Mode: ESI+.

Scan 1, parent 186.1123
186.1123 [100](C9H16NO3+ (precursor)) 128.0706 [51](C6H10NO2+ (C3H6O lost)) 126.0914 [23](C7H12NO+ (C2H4O2 lost)) 168.1018 [22](C9H14NO2+ (H2O lost))
112.0759 [10](C6H10NO+ (C3H6O2 lost)) 110.0603 [4](C6H8NO+ (C3H8O2 lost)) 100.0761 [4](C5H10NO+ (C4H6O2 lost)) 82.0657 [1]
126.0553 [1] 114.0916 [1] 93.0703 [1]
Composition C9H16NO3+; not identified further. Estimated probability 1.00. RT 1.7 min.

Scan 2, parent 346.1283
346.1295 [100](C18H20NO6+ (precursor)) 300.1239 [5](C17H18NO4+ (CH2O2 lost)) 328.1179 [3](C18H18NO5+ (H2O lost)) 269.1055 [2](C16H15NO3+•)
146.0601 [2](C9H8NO+) 241.1079 [1](C12H17O5+) 138.0552 [1](C7H8NO2+) 287.1125 [1]
329.1203 [1] 240.1027 [1](C15H14NO2+) 286.1089 [1] 160.0753 [1](C10H10NO+)
328.1600 [1] 168.0662 [1](C8H10NO3+) 310.1446 [1] 136.0769 [1](C8H10NO+)
272.1291 [1](C16H18NO3+ (C2H2O3 lost)) 159.1132 [1]
C18H20NO6+; most likely C18H19NO6 as [M+H]+. No structure assigned. Estimated probability 0.84. RT 2.0 min.

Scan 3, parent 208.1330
208.1328 [100](C12H18NO2+ (precursor)) 131.0492 [36](C9H7O+ (C3H11NO lost)) 103.0545 [16](C8H7+) 107.0494 [11](C7H7O+)
149.0598 [9](C9H9O2+ (C3H9N lost)) 190.0993 [6](C12H14O2+•) 163.0862 [3] 87.0447 [3](C4H7O2+)
79.0548 [3](C6H7+) 190.0847 [3] 162.0904 [3] 98.0602 [2](C5H8NO+)
191.0811 [1] 122.0961 [1] 180.1010 [1] 108.0807 [1]
138.0910 [1] 165.0659 [1]
Composition C12H18NO2+; not identified further. Estimated probability 1.00. RT 2.1 min.

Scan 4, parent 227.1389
227.1392 [100](C11H19N2O3+ (precursor)) 168.1020 [15](C9H14NO2+ (C2H5NO lost)) 181.1335 [13](C10H17N2O+ (CH2O2 lost)) 209.1286 [12](C11H17N2O2+ (H2O lost))
155.1180 [9](C8H15N2O+ (C3H4O2 lost)) 150.0910 [6](C9H12NO+ (C2H7NO2 lost)) 164.1070 [5](C10H14NO+ (CH5NO2 lost)) 136.0761 [4](C8H10NO+ (C3H9NO2 lost))
139.0866 [4](C7H11N2O+ (C4H8O2 lost)) 167.1179 [4](C9H15N2O+ (C2H4O2 lost)) 209.0938 [4] 148.0861 [3]
112.0758 [3](C6H10NO+) 163.1231 [3](C10H15N2+ (CH2O2 + H2O lost)) 165.1390 [3](C10H17N2+ (CH2O3 lost)) 167.0820 [3](C8H11N2O2+ (C3H8O lost))
182.1175 [3](C10H16NO2+ (CH3NO lost)) 182.0812 [3](C9H12NO3+ (C2H7N lost))
C11H19N2O3+; most likely C11H18N2O3 as [M+H]+. No structure assigned. Estimated probability 0.81. RT 2.3 min.

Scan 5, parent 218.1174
218.1169 [100](C13H16NO2+ (precursor)) 159.1040 [11](C11H13N+•) 172.1119 [6](C12H14N+ (CH2O2 lost)) 200.1068 [5](C13H14NO+ (H2O lost))
154.0863 [4](C8H12NO2+ (C5H4 lost)) 201.0652 [3] 126.0550 [2](C6H8NO2+ (C7H8 lost)) 159.0913 [2]
158.0959 [2](C11H12N+ (C2H4O2 lost)) 174.1268 [2] 144.0802 [2](C10H10N+ (C3H6O2 lost)) 173.0707 [2]
138.0545 [1](C7H8NO2+ (C6H8 lost)) 203.0930 [1] 168.1016 [1](C9H14NO2+ (C4H2 lost)) 161.0708 [1]
97.0650 [1](C6H9O+) 175.0864 [1]
C13H16NO2+; most likely C13H15NO2 as [M+H]+. No structure assigned. Likely class: Indoles and derivatives. Estimated probability 0.93. RT 2.2 min.

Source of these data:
Source given for the study: environmental samples
Instrument: Q Exactive
Study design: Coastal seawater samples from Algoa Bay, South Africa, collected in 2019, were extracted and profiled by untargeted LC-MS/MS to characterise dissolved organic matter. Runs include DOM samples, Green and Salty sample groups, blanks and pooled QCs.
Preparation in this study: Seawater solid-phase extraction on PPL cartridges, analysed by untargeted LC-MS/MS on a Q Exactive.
Sample: material: coastal sea water DOM; extract: PPL solid-phase extraction
Dataset: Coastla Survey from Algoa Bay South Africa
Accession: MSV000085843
